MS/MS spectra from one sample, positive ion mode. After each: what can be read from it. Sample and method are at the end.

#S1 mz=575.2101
207.063; 19 C9H12NaO4+,
391.136; 100 C18H24NaO8+,
575.210; 87 precursor
Annotation: Ion formula C27H36NaO12+; adduct and structure open. Elutes at 143 s.

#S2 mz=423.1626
207.063; 28 C9H12NaO4+,
239.089; 31 C10H16NaO5+,
391.136; 46 C18H24NaO8+,
423.162; 100 precursor
Annotation: C19H28NaO9+; most likely C19H28O9 as [M+Na]+. No structure assigned. Elutes at 144 s.

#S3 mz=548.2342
93.070; 8 C7H9+,
121.065; 21 C8H9O+,
123.044; 5 C7H7O2+,
131.049; 37 C9H7O+,
149.060; 100 C9H9O2+,
167.070; 28 C9H11O3+,
173.045; 5 C7H9O5+,
293.102; 5 C15H17O6+,
297.112; 6 C18H17O4+,
311.112; 5 C15H19O7+
Annotation: C24H38NO13+; most likely C24H34O13 as [M+NH4]+. No structure assigned. Elutes at 145 s.

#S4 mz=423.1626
207.063; 27 C9H12NaO4+,
239.089; 30 C10H16NaO5+,
391.136; 35 C18H24NaO8+,
423.162; 100 precursor
Annotation: C19H28NaO9+; most likely C19H28O9 as [M+Na]+. No structure assigned. Elutes at 143 s.

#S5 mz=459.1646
93.070; 8 C7H9+,
121.065; 20 C8H9O+,
127.039; 17 C6H7O3+,
131.049; 100 C9H7O+,
149.060; 70 C9H9O2+,
173.044; 13 C7H9O5+,
251.107; 7 C17H15O2+,
275.111; 11,
279.102; 9 C18H15O3+,
297.113; 7 C18H17O4+
Annotation: Ion formula C24H27O9+; adduct and structure open. Elutes at 144 s.

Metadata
Source: Aucuba japonica
Mass spectrometer: Orbitrap Fusion
Study design: Survey of n-butanol extracts of many plant species and tissues (leaf, stem, flower) collected from a botanical garden, analysed by LC-MS/MS for plant peptides and metabolites. Each species and tissue is mostly a single extract, so the design does not support matched comparisons.
Material: leaf
Setting: botanical garden, adult live plants
Project: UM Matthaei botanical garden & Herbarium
